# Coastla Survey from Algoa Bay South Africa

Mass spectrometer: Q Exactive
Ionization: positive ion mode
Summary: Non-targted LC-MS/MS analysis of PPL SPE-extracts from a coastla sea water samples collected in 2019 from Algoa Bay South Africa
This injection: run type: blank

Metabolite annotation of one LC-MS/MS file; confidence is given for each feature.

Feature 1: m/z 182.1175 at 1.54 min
182.117 100 C10H16NO2+ precursor
164.107 39 C10H14NO+ loss of H2O
112.076 21 C6H10NO+ loss of C4H6O
126.055 10 C6H8NO2+ loss of C4H8
147.080 10 C10H11O+ loss of H2O + NH3
165.091 9 C10H13O2+ loss of NH3
136.112 6 C9H14N+ loss of CH2O2
98.061 6 C5H8NO+ loss of C5H8O
140.071 5 C7H10NO2+ loss of C3H6
122.061 5 C7H8NO+ loss of C3H8O
136.076 4 C8H10NO+ loss of C2H6O
153.091 4 C9H13O2+ loss of CH3N
164.070 4
119.086 3 C9H11+ loss of CH5NO2
108.045 3 C6H6NO+ loss of C4H10O
91.055 2 C7H7+ loss of C3H9NO2
94.066 2 C6H8N+ loss of C4H8O2
165.077 2
Result: Ion C10H16NO2+, likely [M+H]+ of C10H15NO2; structure open. Confidence 0.84.

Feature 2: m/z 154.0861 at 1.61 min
154.086 100 C8H12NO2+ precursor
126.091 43 C7H12NO+ loss of CO
108.081 42 C7H10N+ loss of CH2O2
109.065 8 C7H9O+ loss of CH3NO
136.076 7 C8H10NO+ loss of H2O
112.040 6 C5H6NO2+ loss of C3H6
112.076 5 C6H10NO+ loss of C2H2O
82.066 5 C5H8N+ loss of C3H4O2
110.097 3 C7H12N+ loss of CO2
110.060 3 C6H8NO+ loss of C2H4O
98.024 3 C4H4NO2+ loss of C4H8
94.066 3 C6H8N+ loss of C2H4O2
81.070 2 C6H9+ loss of C2H3NO2
126.055 2 C6H8NO2+ loss of C2H4
84.081 2 C5H10N+ loss of C3H2O2
98.060 2
93.058 1
98.097 1
Result: The ion is C8H12NO2+. Confidence 1.00.

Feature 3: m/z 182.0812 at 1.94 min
112.076 100 C6H10NO+ loss of C3H2O2
182.081 46 C9H12NO3+ precursor
140.071 13 C7H10NO2+ loss of C2H2O
164.107 6
164.070 5 C9H10NO2+ loss of H2O
154.086 4 C8H12NO2+ loss of CO
83.050 4
103.076 4
89.060 3
136.076 3
95.049 3
122.060 3
94.066 2
81.070 2
165.075 2
84.081 2
136.112 2
Result: Ion C9H12NO3+, likely [M+H]+ of C9H11NO3; structure open. Confidence 0.84.

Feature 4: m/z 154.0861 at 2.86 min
126.091 100 C7H12NO+ loss of CO
154.086 24 C8H12NO2+ precursor
109.065 10 C7H9O+ loss of CH3NO
108.081 10 C7H10N+ loss of CH2O2
112.076 9 C6H10NO+ loss of C2H2O
81.070 4
Result: The ion is C8H12NO2+. Confidence 1.00.

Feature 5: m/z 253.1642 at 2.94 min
89.060 100 C4H9O2+ loss of C7H16O4
133.086 40 C6H13O3+ loss of C5H12O3
195.123 22 C8H19O5+ loss of C3H6O
151.096 8 C6H15O4+ loss of C5H10O2
103.075 7 C5H11O2+ loss of C6H14O4
107.071 5 C4H11O3+ loss of C7H14O3
253.161 5
235.133 5
87.045 4 C4H7O2+ loss of C7H18O4
177.112 4 C8H17O4+ loss of C3H8O2
193.122 3
175.111 3
80.948 3
105.070 3
161.133 3
207.138 3
235.169 3
147.117 2
Result: Level 3: related to the [M+H]+ ion of Tetraethyleneglycol monobutyl ether, CCCCOCCOCCOCCOCCO, with +O -CH2 (+1.9793 Da). (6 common, 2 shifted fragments) That gives C11H24O6 ([M+H]+). The formula is firmer than the structure.

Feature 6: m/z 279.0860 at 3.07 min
279.086 100 C14H15O6+ precursor
219.065 72 C12H11O4+ loss of C2H4O2
111.044 53 C6H7O2+ loss of C8H8O4
221.044 33 C11H9O5+ loss of C3H6O
191.070 24 C11H11O3+ loss of C3H4O3
261.075 23 C14H13O5+ loss of H2O
163.075 9 C10H11O2+ loss of C4H4O4
193.049 7 C10H9O4+ loss of C4H6O2
233.081 7 C13H13O4+ loss of CH2O2
149.060 7 C9H9O2+ loss of C5H6O4
195.065 6 C10H11O4+ loss of C4H4O2
151.039 4 C8H7O3+ loss of C6H8O3
80.948 4
179.034 3 C9H7O4+ loss of C5H8O2
139.075 3 C8H11O2+ loss of C6H4O4
169.049 3
177.054 3
181.086 2
Result: The ion is C14H15O6+. Confidence 1.00.

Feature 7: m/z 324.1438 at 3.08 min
279.086 100 C14H15O6+ loss of C2H7N
219.065 24 C12H11O4+ loss of C4H11NO2
111.044 16 C6H7O2+
261.075 10 C14H13O5+ loss of C2H9NO
221.044 9 C11H9O5+ loss of C5H13NO
191.070 5 C11H11O3+ loss of C5H11NO3
213.009 3
233.081 3
212.005 2
Result: Best ion formula, uncertain: C16H22NO6+. Confidence 0.83.

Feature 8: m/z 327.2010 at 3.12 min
89.060 100 C4H9O2+
133.086 54 C6H13O3+ loss of C8H18O5
177.112 10 C8H17O4+ loss of C6H14O4
327.202 7 C14H31O8+ precursor
87.045 3
283.175 2
Result: The ion is C14H31O8+. Confidence 1.00.

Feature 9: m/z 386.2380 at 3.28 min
103.039 100 C4H7O3+
89.060 68 C4H9O2+
341.181 61 C14H29O9+ loss of C2H7N
133.086 60 C6H13O3+
87.045 40 C4H7O2+
131.071 16 C6H11O3+
147.065 15 C6H11O4+
207.123 13 C9H19O5+ loss of C7H17NO4
235.117 13
191.092 11 C8H15O5+ loss of C8H21NO4
175.096 10 C8H15O4+
323.173 7
295.175 6
163.097 6 C7H15O4+
192.799 5
102.011 5
315.270 4
107.000 4
Result: Ion C16H36NO9+, likely [M+NH4]+ of C16H32O9; structure open. Confidence 0.96.
Candidates for C16H32O9 [M+NH4]+, with the chance of each: 0.14 CCOC(=O)COCCOCCOCCOCCOCCOCCO; 0.86 other

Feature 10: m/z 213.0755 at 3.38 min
153.055 100 C8H9O3+ loss of C2H4O2
213.076 40 C10H13O5+ precursor
171.065 12 C8H11O4+ loss of C2H2O
125.060 5 C7H9O2+ loss of C3H4O3
111.044 5 C6H7O2+ loss of C4H6O3
135.044 5 C8H7O2+ loss of C2H6O3
84.960 4
195.065 4 C10H11O4+ loss of H2O
107.049 2 C7H7O+ loss of C3H6O4
Result: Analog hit: Vanylglycol | COc1cc(C(O)CO)ccc1O | [M+H-H2O]+ | delta +46.0055 | +CH2O2. (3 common, 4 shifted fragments) Ion formula C10H13O5+. The scaffold is a hypothesis.

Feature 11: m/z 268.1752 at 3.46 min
87.045 100 C4H7O2+ loss of C7H19NO4
89.060 91 C4H9O2+ loss of C7H17NO4
131.070 63 C6H11O3+ loss of C5H15NO3
175.096 41 C8H15O4+ loss of C3H11NO2
133.086 28 C6H13O3+ loss of C5H13NO3
177.112 24 C8H17O4+ loss of C3H9NO2
251.149 20 C11H23O6+ loss of NH3
103.076 15 C5H11O2+ loss of C6H15NO4
90.977 14
268.176 11 C11H26NO6+ precursor
165.112 8 C7H17O4+ loss of C4H9NO2
239.149 5 C10H23O6+ loss of CH3N
219.123 4 C10H19O5+ loss of CH7NO
147.102 3
117.092 3
163.097 3
193.107 3
223.155 3
Result: Ion C11H26NO6+, likely [M+NH4]+ of C11H22O6; structure open. Confidence 0.95.
Candidates for C11H22O6 [M+NH4]+, with the chance of each: 0.22 COCCOCCOCCOCCOCC=O; 0.14 methyl 3-[2-[2-(2-methoxyethoxy)ethoxy]ethoxy]propanoate, COCCOCCOCCOCCC(=O)OC; 0.64 other

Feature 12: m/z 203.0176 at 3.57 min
203.018 100 C7H12BrN2+ precursor
185.991 57 C7H9BrN+ loss of NH3
107.073 9 C7H9N+•
123.092 8 C7H11N2+ loss of HBr
176.007 6 C6H11BrN+ loss of HCN
108.081 6 C7H10N+ loss of H2BrN
84.960 3
162.007 3
106.065 3 C7H8N+ loss of H4BrN
143.997 2
82.066 2
188.095 2
161.096 1
79.055 1
133.065 1
97.089 1
Result: The ion is C7H12BrN2+. Confidence 0.97.

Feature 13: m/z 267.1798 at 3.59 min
89.060 100 C4H9O2+ loss of C8H18O4
151.096 37 C6H15O4+ loss of C6H12O2
133.086 32 C6H13O3+ loss of C6H14O3
103.076 8 C5H11O2+ loss of C7H16O4
203.143 8
207.100 8
249.148 8
209.079 7
97.065 5 C6H9O+ loss of C6H18O5
249.110 5
221.117 5
267.181 5 C12H27O6+ precursor
209.139 5 C9H21O5+ loss of C3H6O
117.091 5 C6H13O2+ loss of C6H14O4
111.045 5 C6H7O2+ loss of C6H20O4
151.076 5 C9H11O2+ loss of C3H16O4
107.086 4 C8H11+ loss of C4H16O6
119.086 4 C9H11+ loss of C3H16O6
Result: Ion C12H27O6+, likely [M+H]+ of C12H26O6; structure open. Confidence 0.97.

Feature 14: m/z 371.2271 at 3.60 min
89.060 100 C4H9O2+
133.086 53 C6H13O3+
177.112 11 C8H17O4+ loss of C8H18O5
87.045 5 C4H7O2+
371.226 3 C16H35O9+ precursor
Result: The ion is C16H35O9+. Confidence 0.99.

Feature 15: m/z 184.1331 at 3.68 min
156.138 100 C9H18NO+ loss of CO
113.964 30
124.076 27 C7H10NO+ loss of C3H8O
184.132 24 C10H18NO2+ precursor
114.965 23
152.071 19
85.065 17 C5H9O+ loss of C5H9NO
142.050 17
110.060 14 C6H8NO+ loss of C4H10O
138.091 12 C8H12NO+ loss of C2H6O
131.975 11
170.045 10
166.086 9
142.086 8 C7H12NO2+ loss of C3H6
132.977 7
124.084 7
160.972 6
90.948 5
Result: The ion is C10H18NO2+. Another ion of the same compound would help confirm this. Confidence 0.94.

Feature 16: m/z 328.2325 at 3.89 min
89.060 100 C4H9O2+
195.123 70 C8H19O5+ loss of C6H15NO2
133.086 56 C6H13O3+ loss of C8H21NO4
311.206 32
253.164 23
117.055 20 C5H9O3+
103.076 14 C5H11O2+
177.112 12 C8H17O4+ loss of C6H17NO3
151.096 11 C6H15O4+ loss of C8H19NO3
87.044 10 C4H7O2+
147.102 6 C7H15O3+ loss of C7H19NO4
107.071 5 C4H11O3+
311.172 5
103.039 4 C4H7O3+
240.066 3
222.900 3
117.091 3
240.911 2
Result: Ion C14H34NO7+, likely [M+NH4]+ of C14H30O7; structure open. Confidence 0.96.
Candidates for C14H30O7 [M+NH4]+, with the chance of each: 0.10 OCCCOCCOCCOCCOCCOCCCO; 0.05 OCCCOCCCOCCOCCOCCOCCO (in silico); 0.04 CC(O)COC(C)COCCOCCOCCOCCO (in silico); 0.81 other

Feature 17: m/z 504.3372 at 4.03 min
89.060 100 C4H9O2+
133.086 87 C6H13O3+
177.112 25 C8H17O4+
459.280 24 C20H43O11+ loss of C2H7N
504.337 9 C22H50NO11+ precursor
87.045 8 C4H7O2+
221.138 5
131.070 5 C6H11O3+
103.039 3
415.253 3
283.175 3
371.226 3
175.096 3
239.148 2
Result: Ion C22H50NO11+, likely [M+NH4]+ of C22H46O11; structure open. Likely class: Organooxygen compounds. Confidence 0.94.
Candidates for C22H46O11 [M+NH4]+, with the chance of each: 0.62 CCOCCOCCOCCOCCOCCOCCOCCOCCOCCOCCO; 0.03 OCCOCCOCCOCCOCCCCOCCOCCOCCOCCOCCO; 0.35 other

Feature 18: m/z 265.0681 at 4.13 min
193.047 100 C8H10NaO4+ loss of C3H4O2
192.039 19 C8H9NaO4+•
265.069 18 C11H14NaO6+ precursor
207.099 17
247.134 10
205.123 6
159.117 6
229.121 5
131.070 5 C6H11O3+ loss of C5H3NaO3
80.948 5
247.168 4
191.069 4 C9H12NaO3+ loss of C2H2O3
145.101 4
189.090 4
149.024 4 C8H5O3+ loss of C3H9NaO3
107.086 4 C8H11+ loss of C3H3NaO6
123.080 4
177.091 4
Result: Ion C11H14NaO6+, likely [M+Na]+ of C11H14O6; structure open. Confidence 0.94.

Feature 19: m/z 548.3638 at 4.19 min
89.060 100 C4H9O2+
133.086 78 C6H13O3+
177.112 20 C8H17O4+
503.305 13
548.366 10 C24H54NO12+ precursor
87.045 9 C4H7O2+
221.138 4
131.070 3
175.097 3
Result: Ion C24H54NO12+, likely [M+NH4]+ of C24H50O12; structure open. Confidence 0.95.
Candidates for C24H50O12 [M+NH4]+, with the chance of each: 0.13 CCOCCOCCOCCOCCOCCOCCOCCOCCOCCOCCOCCO (in silico); 0.87 other

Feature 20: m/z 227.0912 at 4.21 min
153.055 100 C8H9O3+ loss of C3H6O2
213.076 63 C10H13O5+ loss of CH2
90.977 40
171.065 12 C8H11O4+ loss of C3H4O
195.065 7 C10H11O4+ loss of CH4O
125.060 4 C7H9O2+ loss of C4H6O3
135.044 4
111.044 4
158.964 3
107.050 2
Result: Ion C11H15O5+, likely [M+H]+ of C11H14O5; structure open. Confidence 0.96.
Candidates for C11H14O5 [M+H]+, with the chance of each: 0.06 COC(=O)C(C(C)=O)=C1C(=O)OCC1(C)C; 0.04 dimethyl 2,3-dimethyl-5-oxocyclopentene-1,3-dicarboxylate, COC(=O)C1=C(C)C(C)(C(=O)OC)CC1=O; 0.90 other

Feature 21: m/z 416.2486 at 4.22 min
117.055 100 C5H9O3+
89.060 100 C4H9O2+
133.086 71 C6H13O3+
103.076 26 C5H11O2+
103.039 20 C4H7O3+
177.112 17 C8H17O4+
371.227 14
87.045 13 C4H7O2+
399.224 11 C17H35O10+ loss of NH3
161.081 9 C7H13O4+
147.102 9 C7H15O3+
205.107 7 C9H17O5+
131.070 5 C6H11O3+
221.138 4 C10H21O5+ loss of C7H17NO5
185.232 3
410.138 3
213.962 3
165.820 3
Result: Ion C17H38NO10+, likely [M+NH4]+ of C17H34O10; structure open. Confidence 0.96.
Candidates for C17H34O10 [M+NH4]+, with the chance of each: 0.21 COC(=O)COCCOCCOCCOCCOCCOCCOCCO; 0.10 O=COCCOCCOCCOCCOCCOCCOCCOCCO (in silico); 0.05 O=C(O)CCOCCOCCOCCOCCOCCOCCOCCO; 0.64 other

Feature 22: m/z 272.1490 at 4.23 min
213.076 100 C10H13O5+ loss of C3H9N
153.055 47 C8H9O3+ loss of C5H13NO2
227.091 22 C11H15O5+ loss of C2H7N
195.065 13 C10H11O4+ loss of C3H11NO
171.065 4
Result: The ion is C13H22NO5+. Confidence 0.99.

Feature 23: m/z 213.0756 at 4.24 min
153.055 100 C8H9O3+ loss of C2H4O2
213.076 40 C10H13O5+ precursor
171.065 12 C8H11O4+ loss of C2H2O
84.960 6
135.044 5 C8H7O2+ loss of C2H6O3
111.044 5 C6H7O2+ loss of C4H6O3
125.060 5 C7H9O2+ loss of C3H4O3
195.065 4 C10H11O4+ loss of H2O
82.946 3
143.997 2
Result: The ion is C10H13O5+. Confidence 1.00.

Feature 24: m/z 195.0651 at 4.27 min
153.055 100 C8H9O3+ loss of C2H2O
89.060 68
135.044 27 C8H7O2+ loss of C2H4O2
171.065 23
135.117 21
111.044 20 C6H7O2+ loss of C4H4O2
125.060 15 C7H9O2+ loss of C3H2O2
149.096 14
107.086 12 C8H11+ loss of C2O4
107.050 12 C7H7O+ loss of C3H4O3
133.086 12
135.081 9
177.091 9
83.050 9 C5H7O+ loss of C5H4O3
178.123 7
178.087 6
93.070 6 C7H9+ loss of C3H2O4
153.091 6
Result: The ion is C10H11O4+. Confidence 1.00.

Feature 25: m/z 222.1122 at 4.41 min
115.076 100 C6H11O2+ loss of C6H5NO
222.112 77 C12H16NO3+ precursor
180.065 55 C9H10NO3+ loss of C3H6
97.065 28 C6H9O+ loss of C6H7NO2
131.107 9
205.143 7
162.055 5 C9H8NO2+ loss of C3H8O
138.055 5 C7H8NO2+ loss of C5H8O
82.066 4 C5H8N+ loss of C7H8O3
87.081 4
108.045 2
134.060 2
152.071 2
Result: Ion C12H16NO3+, likely [M+H]+ of C12H15NO3; structure open. Confidence 0.89.

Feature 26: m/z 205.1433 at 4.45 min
115.076 100 C6H11O2+ loss of C4H10O2
97.065 63 C6H9O+ loss of C4H12O3
75.045 17 C3H7O2+ loss of C7H14O2
188.107 10
169.115 8
159.116 7
79.055 6 C6H7+ loss of C4H14O4
87.081 6 C5H11O+ loss of C5H10O3
131.107 4 C7H15O2+ loss of C3H6O2
163.940 4
190.074 4
145.101 4
149.023 4
121.065 4
131.085 3
160.112 3
91.054 3
146.961 3
Result: Ion C10H21O4+, likely [M+H]+ of C10H20O4; structure open. Confidence 0.94.

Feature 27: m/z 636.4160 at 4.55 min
89.060 100 C4H9O2+
133.086 89 C6H13O3+
177.113 18 C8H17O4+
591.356 14
87.045 13 C4H7O2+
636.415 7 C28H62NO14+ precursor
379.242 6
408.689 5
204.023 5
186.234 5
104.909 4
Result: Ion C28H62NO14+, likely [M+NH4]+ of C28H58O14; structure open. Confidence 0.92.
Candidates for C28H58O14 [M+NH4]+, with the chance of each: 0.19 CCOCCOCCOCCOCCOCCOCCOCCOCCOCCOCCOCCOCCOCCO; 0.13 OCCOCCOCCOCCOCCOCCOCCCCOCCOCCOCCOCCOCCOCCO (in silico); 0.68 other

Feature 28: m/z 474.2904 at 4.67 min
87.045 100 C4H7O2+
89.060 21 C4H9O2+
133.086 13 C6H13O3+
117.055 3
131.070 3
177.112 3
457.263 2
103.039 2
Result: Ion C20H44NO11+, likely [M+NH4]+ of C20H40O11; structure open. Likely class: Organooxygen compounds. Confidence 1.00.
Candidates for C20H40O11 [M+NH4]+, with the chance of each: 0.23 CC(=O)OCCOCCOCCOCCOCCOCCOCCOCCOCCO (in silico); 0.77 other

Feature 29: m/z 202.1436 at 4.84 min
118.086 100 C5H12NO2+ loss of C5H8O
167.107 12 C10H15O2+ loss of H2O + NH3
149.096 10 C10H13O+ loss of 2 H2O + NH3
185.117 3
121.101 3
184.134 3
156.138 3
107.086 3
202.144 3 C10H20NO3+ precursor
128.951 2
120.089 2
93.070 2
Result: Ion C10H20NO3+, likely [M+H]+ of C10H19NO3; structure open. Confidence 0.99.
